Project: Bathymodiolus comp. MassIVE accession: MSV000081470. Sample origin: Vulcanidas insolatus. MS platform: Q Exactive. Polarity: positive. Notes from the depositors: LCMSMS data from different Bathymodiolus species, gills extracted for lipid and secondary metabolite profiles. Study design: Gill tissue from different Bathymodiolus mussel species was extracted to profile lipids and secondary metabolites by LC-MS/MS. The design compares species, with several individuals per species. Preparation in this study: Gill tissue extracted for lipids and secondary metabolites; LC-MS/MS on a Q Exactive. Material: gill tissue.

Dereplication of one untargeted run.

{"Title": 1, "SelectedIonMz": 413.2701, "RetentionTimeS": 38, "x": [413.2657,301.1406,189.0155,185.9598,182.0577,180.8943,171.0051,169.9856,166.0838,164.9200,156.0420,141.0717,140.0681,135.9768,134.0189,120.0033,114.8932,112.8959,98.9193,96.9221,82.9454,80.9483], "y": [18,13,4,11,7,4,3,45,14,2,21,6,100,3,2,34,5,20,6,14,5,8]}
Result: Not annotated.

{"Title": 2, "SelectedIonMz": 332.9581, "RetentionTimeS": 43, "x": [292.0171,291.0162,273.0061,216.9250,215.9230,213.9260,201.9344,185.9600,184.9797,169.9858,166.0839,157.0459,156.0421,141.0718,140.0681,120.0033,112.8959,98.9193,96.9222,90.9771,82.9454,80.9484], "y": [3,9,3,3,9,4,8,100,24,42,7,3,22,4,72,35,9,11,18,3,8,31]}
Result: Unassigned.

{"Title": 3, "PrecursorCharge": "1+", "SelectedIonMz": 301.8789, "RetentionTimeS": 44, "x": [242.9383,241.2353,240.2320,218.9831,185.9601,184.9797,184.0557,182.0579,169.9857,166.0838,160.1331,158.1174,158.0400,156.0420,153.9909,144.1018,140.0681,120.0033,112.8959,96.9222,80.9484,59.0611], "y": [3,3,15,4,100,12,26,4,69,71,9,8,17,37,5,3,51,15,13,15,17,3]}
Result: No annotation.

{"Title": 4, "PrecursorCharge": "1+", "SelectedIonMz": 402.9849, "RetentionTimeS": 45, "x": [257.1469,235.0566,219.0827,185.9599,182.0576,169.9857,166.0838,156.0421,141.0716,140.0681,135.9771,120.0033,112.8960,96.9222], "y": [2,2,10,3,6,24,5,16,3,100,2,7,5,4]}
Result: No annotation.

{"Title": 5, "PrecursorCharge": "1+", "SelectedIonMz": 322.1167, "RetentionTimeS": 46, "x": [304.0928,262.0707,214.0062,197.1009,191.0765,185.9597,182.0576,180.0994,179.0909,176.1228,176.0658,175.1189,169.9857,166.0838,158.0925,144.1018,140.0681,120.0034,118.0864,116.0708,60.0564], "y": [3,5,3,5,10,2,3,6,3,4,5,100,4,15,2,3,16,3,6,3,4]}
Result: Not annotated.

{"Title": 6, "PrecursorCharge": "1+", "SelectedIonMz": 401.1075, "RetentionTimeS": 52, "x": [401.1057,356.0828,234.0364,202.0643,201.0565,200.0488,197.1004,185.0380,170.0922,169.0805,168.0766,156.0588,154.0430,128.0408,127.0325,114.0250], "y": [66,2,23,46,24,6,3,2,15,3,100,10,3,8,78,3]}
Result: Likely formula C14H20N6O4S2 ([M+H]+, ion C14H21N6O4S2+). Confidence 0.95.
Assigned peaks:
127.0325 = C5H7N2S+
156.0588 = C6H10N3S+
168.0766 = C7H10N3O2+
170.0922 = C7H12N3O2+
200.0488 = C7H10N3O2S+
202.0643 = C7H12N3O2S+
401.1057 = C14H21N6O4S2+ precursor
Chance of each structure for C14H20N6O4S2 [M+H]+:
ovothiol A disulfide, Cn1cnc(SSc2ncn(C)c2CC(N)C(=O)O)c1CC(N)C(=O)O 0.44
Cn1cnc(CC(N)C(=O)O)c1SSc1c(CC(N)C(=O)O)ncn1C 0.14
something else 0.42

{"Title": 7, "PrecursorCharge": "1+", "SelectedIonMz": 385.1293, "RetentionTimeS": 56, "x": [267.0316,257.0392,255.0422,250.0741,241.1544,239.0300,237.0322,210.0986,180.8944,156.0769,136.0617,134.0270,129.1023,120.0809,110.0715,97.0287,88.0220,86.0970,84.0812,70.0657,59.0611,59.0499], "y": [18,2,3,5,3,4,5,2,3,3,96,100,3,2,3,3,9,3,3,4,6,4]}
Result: Tentative: S-adenosylhomocysteine (C14H20N6O5S, [M+H]+), Nc1ncnc2c1ncn2C1OC(CSCCC(N)C(=O)O)C(O)C1O, or a close isomer.
Assigned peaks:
88.0220 = C3H6NS+
97.0287 = C5H5O2+
134.0270 = C4H8NO2S+

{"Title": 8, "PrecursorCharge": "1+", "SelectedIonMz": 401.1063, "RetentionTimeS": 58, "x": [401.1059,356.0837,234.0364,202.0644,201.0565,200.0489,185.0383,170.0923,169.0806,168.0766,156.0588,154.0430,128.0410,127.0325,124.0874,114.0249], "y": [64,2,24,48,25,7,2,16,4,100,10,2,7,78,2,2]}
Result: Likely formula C14H20N6O4S2 ([M+H]+, ion C14H21N6O4S2+). Confidence 0.95.
Assigned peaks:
127.0325 = C5H7N2S+
156.0588 = C6H10N3S+
168.0766 = C7H10N3O2+
170.0923 = C7H12N3O2+
200.0489 = C7H10N3O2S+
202.0644 = C7H12N3O2S+
234.0364 = C7H12N3O2S2+
401.1059 = C14H21N6O4S2+ precursor
Chance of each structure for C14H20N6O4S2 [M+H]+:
ovothiol A disulfide, Cn1cnc(SSc2ncn(C)c2CC(N)C(=O)O)c1CC(N)C(=O)O 0.44
Cn1cnc(CC(N)C(=O)O)c1SSc1c(CC(N)C(=O)O)ncn1C 0.14
something else 0.42

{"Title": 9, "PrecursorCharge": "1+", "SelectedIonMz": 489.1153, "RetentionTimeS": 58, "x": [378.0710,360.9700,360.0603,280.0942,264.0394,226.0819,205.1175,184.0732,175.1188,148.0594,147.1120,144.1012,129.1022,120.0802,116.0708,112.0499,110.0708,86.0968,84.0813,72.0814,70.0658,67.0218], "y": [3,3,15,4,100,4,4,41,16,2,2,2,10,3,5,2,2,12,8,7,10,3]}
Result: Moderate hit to Citicoline, C[N+](C)(C)CCOP(=O)([O-])OP(=O)(O)OCC1OC(n2ccc(N)nc2=O)C(O)C1O; C14H26N4O11P2 as [M+H]+. The formula is firmer than the structure.
Assigned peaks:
86.0968 = C5H12N+
264.0394 = C7H11N3O6P+
280.0942 = C12H14N3O5+
360.0603 = C12H15N3O8P+

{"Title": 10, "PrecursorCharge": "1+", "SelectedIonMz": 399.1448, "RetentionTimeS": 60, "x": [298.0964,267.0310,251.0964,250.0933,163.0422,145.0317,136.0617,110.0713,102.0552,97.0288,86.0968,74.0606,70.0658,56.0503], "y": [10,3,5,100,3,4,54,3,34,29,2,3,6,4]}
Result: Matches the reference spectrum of S-adenosyl-L-methionine. Formula C15H22N6O5S, ion [M+H]+, structure C[S+](CCC(N)C(=O)[O-])CC1OC(n2cnc3c(N)ncnc32)C(O)C1O.
Assigned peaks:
56.0503 = C3H6N+
74.0606 = C3H8NO+
97.0288 = C5H5O2+
102.0552 = C4H8NO2+
145.0317 = C6H9O2S+
250.0933 = C10H12N5O3+ from *CC1OC(n2cnc3c(N)ncnc32)C(O)C1O

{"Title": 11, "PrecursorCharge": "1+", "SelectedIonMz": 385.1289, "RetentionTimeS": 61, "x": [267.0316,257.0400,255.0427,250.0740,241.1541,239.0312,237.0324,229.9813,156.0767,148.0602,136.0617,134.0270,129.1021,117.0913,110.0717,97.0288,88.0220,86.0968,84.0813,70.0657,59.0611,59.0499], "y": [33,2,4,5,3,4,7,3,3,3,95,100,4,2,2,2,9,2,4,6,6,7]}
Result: [M+H]+ of C14H20N6O5S. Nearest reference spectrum S-adenosylhomocysteine, Nc1ncnc2c1ncn2C1OC(CSCCC(N)C(=O)O)C(O)C1O; the fit is partial, so an isomer is as likely.
Assigned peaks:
88.0220 = C3H6NS+
97.0288 = C5H5O2+
134.0270 = C4H8NO2S+

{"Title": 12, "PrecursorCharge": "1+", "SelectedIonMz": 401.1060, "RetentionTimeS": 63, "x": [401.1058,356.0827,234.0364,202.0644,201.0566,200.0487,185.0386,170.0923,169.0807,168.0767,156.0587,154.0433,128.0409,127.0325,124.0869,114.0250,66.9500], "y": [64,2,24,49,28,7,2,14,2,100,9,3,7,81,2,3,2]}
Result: Likely formula C14H20N6O4S2 ([M+H]+, ion C14H21N6O4S2+). Confidence 0.95.
Assigned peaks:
127.0325 = C5H7N2S+
156.0587 = C6H10N3S+
168.0767 = C7H10N3O2+
170.0923 = C7H12N3O2+
200.0487 = C7H10N3O2S+
202.0644 = C7H12N3O2S+
234.0364 = C7H12N3O2S2+
401.1058 = C14H21N6O4S2+ precursor
Chance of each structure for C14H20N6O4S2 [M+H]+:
ovothiol A disulfide, Cn1cnc(SSc2ncn(C)c2CC(N)C(=O)O)c1CC(N)C(=O)O 0.44
Cn1cnc(CC(N)C(=O)O)c1SSc1c(CC(N)C(=O)O)ncn1C 0.14
something else 0.42

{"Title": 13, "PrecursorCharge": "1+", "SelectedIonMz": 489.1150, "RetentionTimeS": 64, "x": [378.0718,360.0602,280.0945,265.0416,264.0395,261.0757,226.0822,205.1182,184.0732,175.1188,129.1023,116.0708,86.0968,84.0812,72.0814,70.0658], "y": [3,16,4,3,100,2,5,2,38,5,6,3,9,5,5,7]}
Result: [M+H]+ of Citicoline (C14H26N4O11P2); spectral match. C[N+](C)(C)CCOP(=O)([O-])OP(=O)(O)OCC1OC(n2ccc(N)nc2=O)C(O)C1O.
Assigned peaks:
86.0968 = C5H12N+
226.0822 = C9H12N3O4+ from *CC1OC(n2ccc(N)nc2=O)C(O)C1O
264.0395 = C7H11N3O6P+
360.0602 = C12H15N3O8P+

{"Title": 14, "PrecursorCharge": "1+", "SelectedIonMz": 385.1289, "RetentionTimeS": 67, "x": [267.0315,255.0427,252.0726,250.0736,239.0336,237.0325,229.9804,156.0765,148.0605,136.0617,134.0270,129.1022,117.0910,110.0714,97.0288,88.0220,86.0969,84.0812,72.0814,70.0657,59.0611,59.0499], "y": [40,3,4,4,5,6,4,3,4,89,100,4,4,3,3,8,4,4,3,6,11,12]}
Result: Tentative: S-adenosylhomocysteine (C14H20N6O5S, [M+H]+), Nc1ncnc2c1ncn2C1OC(CSCCC(N)C(=O)O)C(O)C1O, or a close isomer.
Assigned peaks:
88.0220 = C3H6NS+
97.0288 = C5H5O2+
134.0270 = C4H8NO2S+
250.0736 = C13H8N5O+

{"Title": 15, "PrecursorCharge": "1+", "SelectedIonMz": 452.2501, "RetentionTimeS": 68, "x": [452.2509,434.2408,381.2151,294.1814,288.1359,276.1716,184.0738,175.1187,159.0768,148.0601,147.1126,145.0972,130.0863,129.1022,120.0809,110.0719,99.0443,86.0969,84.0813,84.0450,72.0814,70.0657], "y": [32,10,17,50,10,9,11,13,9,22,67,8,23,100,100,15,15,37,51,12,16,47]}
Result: Likely formula C21H33N5O6 ([M+H]+, ion C21H34N5O6+). Confidence 0.99.
Assigned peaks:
70.0657 = C4H8N+
72.0814 = C4H10N+
84.0450 = C4H6NO+
84.0813 = C5H10N+
86.0969 = C5H12N+
99.0443 = C5H7O2+
110.0719 = C5H8N3+
120.0809 = C8H10N+
129.1022 = C6H13N2O+
130.0863 = C6H12NO2+
145.0972 = C6H13N2O2+
147.1126 = C6H15N2O2+
148.0601 = C5H10NO4+
159.0768 = C6H11N2O3+
175.1187 = C6H15N4O2+
184.0738 = C9H12O4+•
276.1716 = C15H22N3O2+
288.1359 = C15H18N3O3+
294.1814 = C15H24N3O3+
381.2151 = C18H29N4O5+ (loss of C3H5NO)
434.2408 = C21H32N5O5+ (loss of H2O)
452.2509 = C21H34N5O6+ precursor

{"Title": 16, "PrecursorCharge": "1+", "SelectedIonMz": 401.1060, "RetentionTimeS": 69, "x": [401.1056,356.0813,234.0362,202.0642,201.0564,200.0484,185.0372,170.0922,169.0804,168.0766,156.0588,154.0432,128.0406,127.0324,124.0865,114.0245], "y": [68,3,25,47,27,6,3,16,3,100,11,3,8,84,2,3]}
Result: Likely formula C14H20N6O4S2 ([M+H]+, ion C14H21N6O4S2+). Confidence 0.95.
Assigned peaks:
127.0324 = C5H7N2S+
156.0588 = C6H10N3S+
168.0766 = C7H10N3O2+
170.0922 = C7H12N3O2+
202.0642 = C7H12N3O2S+
401.1056 = C14H21N6O4S2+ precursor
Chance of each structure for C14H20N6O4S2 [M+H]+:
ovothiol A disulfide, Cn1cnc(SSc2ncn(C)c2CC(N)C(=O)O)c1CC(N)C(=O)O 0.44
Cn1cnc(CC(N)C(=O)O)c1SSc1c(CC(N)C(=O)O)ncn1C 0.14
something else 0.42

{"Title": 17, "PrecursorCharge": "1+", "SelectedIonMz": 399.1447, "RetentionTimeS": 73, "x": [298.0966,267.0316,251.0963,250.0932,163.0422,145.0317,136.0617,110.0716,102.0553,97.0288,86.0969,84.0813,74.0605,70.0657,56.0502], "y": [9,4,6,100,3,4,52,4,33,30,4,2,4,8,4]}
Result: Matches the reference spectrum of S-adenosyl-L-methionine. Formula C15H22N6O5S, ion [M+H]+, structure c1nc2c(N)ncnc2n1C1OC(C[S+](C)CCC(N)C(=O)[O-])C(O)C1O.
Assigned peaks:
56.0502 = C3H6N+
74.0605 = C3H8NO+
97.0288 = C5H5O2+
102.0553 = C4H8NO2+
145.0317 = C6H9O2S+

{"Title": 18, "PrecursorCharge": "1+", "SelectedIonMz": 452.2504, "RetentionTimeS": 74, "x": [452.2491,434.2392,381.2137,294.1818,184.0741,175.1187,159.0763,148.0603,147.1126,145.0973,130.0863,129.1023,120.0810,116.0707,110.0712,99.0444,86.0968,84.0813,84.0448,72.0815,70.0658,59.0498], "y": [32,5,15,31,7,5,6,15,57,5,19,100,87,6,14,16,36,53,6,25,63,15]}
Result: Likely formula C21H33N5O6 ([M+H]+, ion C21H34N5O6+). Confidence 0.99.
Assigned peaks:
59.0498 = C3H7O+
70.0658 = C4H8N+
72.0815 = C4H10N+
84.0448 = C4H6NO+
84.0813 = C5H10N+
86.0968 = C5H12N+
99.0444 = C5H7O2+
110.0712 = C5H8N3+
116.0707 = C5H10NO2+
120.0810 = C8H10N+
129.1023 = C6H13N2O+
130.0863 = C6H12NO2+
145.0973 = C6H13N2O2+
147.1126 = C6H15N2O2+
148.0603 = C5H10NO4+
159.0763 = C6H11N2O3+
175.1187 = C6H15N4O2+
294.1818 = C15H24N3O3+
381.2137 = C18H29N4O5+ (loss of C3H5NO)
452.2491 = C21H34N5O6+ precursor

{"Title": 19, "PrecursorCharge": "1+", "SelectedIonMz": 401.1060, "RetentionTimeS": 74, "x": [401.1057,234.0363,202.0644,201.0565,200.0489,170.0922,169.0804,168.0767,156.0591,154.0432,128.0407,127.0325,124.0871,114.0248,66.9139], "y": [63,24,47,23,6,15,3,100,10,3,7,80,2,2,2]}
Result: Likely formula C14H20N6O4S2 ([M+H]+, ion C14H21N6O4S2+). Confidence 0.95.
Assigned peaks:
127.0325 = C5H7N2S+
156.0591 = C6H10N3S+
168.0767 = C7H10N3O2+
170.0922 = C7H12N3O2+
200.0489 = C7H10N3O2S+
202.0644 = C7H12N3O2S+
401.1057 = C14H21N6O4S2+ precursor
Chance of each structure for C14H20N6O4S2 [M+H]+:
ovothiol A disulfide, Cn1cnc(SSc2ncn(C)c2CC(N)C(=O)O)c1CC(N)C(=O)O 0.44
Cn1cnc(CC(N)C(=O)O)c1SSc1c(CC(N)C(=O)O)ncn1C 0.14
something else 0.42

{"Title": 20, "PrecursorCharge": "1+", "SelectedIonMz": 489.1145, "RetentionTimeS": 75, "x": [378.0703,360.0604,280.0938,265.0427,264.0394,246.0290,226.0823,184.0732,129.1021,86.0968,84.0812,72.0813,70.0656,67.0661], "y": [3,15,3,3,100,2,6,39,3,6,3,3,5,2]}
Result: Citicoline, C14H26N4O11P2, [M+H]+, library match (level 2). SMILES C[N+](C)(C)CCOP(=O)([O-])OP(=O)(O)OCC1OC(n2ccc(N)nc2=O)C(O)C1O.
Assigned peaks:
86.0968 = C5H12N+
226.0823 = C9H12N3O4+ from *CC1OC(n2ccc(N)nc2=O)C(O)C1O
264.0394 = C7H11N3O6P+
280.0938 = C12H14N3O5+
360.0604 = C12H15N3O8P+

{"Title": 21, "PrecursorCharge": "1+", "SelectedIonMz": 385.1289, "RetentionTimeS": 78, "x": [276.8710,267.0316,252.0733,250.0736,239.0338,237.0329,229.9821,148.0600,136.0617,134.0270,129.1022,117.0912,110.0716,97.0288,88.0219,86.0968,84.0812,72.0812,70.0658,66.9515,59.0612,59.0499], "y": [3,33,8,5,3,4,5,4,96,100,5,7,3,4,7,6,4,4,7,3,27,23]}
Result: C14H20N6O5S, [M+H]+: S-adenosylhomocysteine or an isomer (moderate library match). Nc1ncnc2c1ncn2C1OC(CSCCC(N)C(=O)O)C(O)C1O.
Assigned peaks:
88.0219 = C3H6NS+
97.0288 = C5H5O2+
134.0270 = C4H8NO2S+
250.0736 = C13H8N5O+

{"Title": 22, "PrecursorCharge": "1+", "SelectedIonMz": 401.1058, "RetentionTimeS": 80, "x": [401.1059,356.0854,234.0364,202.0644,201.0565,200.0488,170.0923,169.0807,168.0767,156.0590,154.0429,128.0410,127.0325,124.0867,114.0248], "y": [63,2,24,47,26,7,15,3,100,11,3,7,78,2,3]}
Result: Likely formula C14H20N6O4S2 ([M+H]+, ion C14H21N6O4S2+). Confidence 0.95.
Assigned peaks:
127.0325 = C5H7N2S+
156.0590 = C6H10N3S+
168.0767 = C7H10N3O2+
170.0923 = C7H12N3O2+
200.0488 = C7H10N3O2S+
202.0644 = C7H12N3O2S+
234.0364 = C7H12N3O2S2+
401.1059 = C14H21N6O4S2+ precursor
Chance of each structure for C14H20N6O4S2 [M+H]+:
ovothiol A disulfide, Cn1cnc(SSc2ncn(C)c2CC(N)C(=O)O)c1CC(N)C(=O)O 0.44
Cn1cnc(CC(N)C(=O)O)c1SSc1c(CC(N)C(=O)O)ncn1C 0.14
something else 0.42

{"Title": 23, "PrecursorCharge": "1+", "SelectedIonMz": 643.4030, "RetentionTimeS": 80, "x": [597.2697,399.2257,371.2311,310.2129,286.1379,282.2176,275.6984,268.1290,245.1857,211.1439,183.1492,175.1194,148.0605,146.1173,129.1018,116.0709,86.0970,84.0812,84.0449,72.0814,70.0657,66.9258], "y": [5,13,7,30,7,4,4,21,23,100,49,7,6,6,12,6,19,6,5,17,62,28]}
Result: Likely formula C30H54N6O9 ([M+H]+, ion C30H55N6O9+). Confidence 0.90.
Assigned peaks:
70.0657 = C4H8N+
72.0814 = C4H10N+
84.0449 = C4H6NO+
84.0812 = C5H10N+
86.0970 = C5H12N+
116.0709 = C5H10NO2+
129.1018 = C6H13N2O+
146.1173 = C7H16NO2+
148.0605 = C5H10NO4+
175.1194 = C6H15N4O2+
183.1492 = C10H19N2O+
211.1439 = C11H19N2O2+
268.1290 = C10H16N6O3+•
282.2176 = C15H28N3O2+
310.2129 = C16H28N3O3+
399.2257 = C18H31N4O6+

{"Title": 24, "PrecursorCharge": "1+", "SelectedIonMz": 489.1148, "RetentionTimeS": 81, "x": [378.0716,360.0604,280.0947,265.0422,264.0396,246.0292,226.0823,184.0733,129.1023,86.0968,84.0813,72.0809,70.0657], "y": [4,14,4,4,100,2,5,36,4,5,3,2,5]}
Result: [M+H]+, C14H26N4O11P2, C[N+](C)(C)CCOP(=O)([O-])OP(=O)(O)OCC1OC(n2ccc(N)nc2=O)C(O)C1O, Citicoline [level 2].
Assigned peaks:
86.0968 = C5H12N+
184.0733 = C5H15NO4P+ phosphocholine head group
226.0823 = C9H12N3O4+ from *CC1OC(n2ccc(N)nc2=O)C(O)C1O
360.0604 = C12H15N3O8P+

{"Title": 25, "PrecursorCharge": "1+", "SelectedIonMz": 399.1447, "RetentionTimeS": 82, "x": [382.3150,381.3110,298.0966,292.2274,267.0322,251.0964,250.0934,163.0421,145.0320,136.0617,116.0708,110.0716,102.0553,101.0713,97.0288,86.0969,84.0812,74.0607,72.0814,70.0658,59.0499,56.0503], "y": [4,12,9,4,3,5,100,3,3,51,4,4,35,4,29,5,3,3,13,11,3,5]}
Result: Level 3: C15H22N6O5S | [M+H]+ | S-adenosyl-L-methionine or isomer | C[S+](CCC(N)C(=O)[O-])CC1OC(n2cnc3c(N)ncnc32)C(O)C1O.
Assigned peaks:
56.0503 = C3H6N+
74.0607 = C3H8NO+
97.0288 = C5H5O2+
102.0553 = C4H8NO2+
145.0320 = C6H9O2S+
250.0934 = C10H12N5O3+
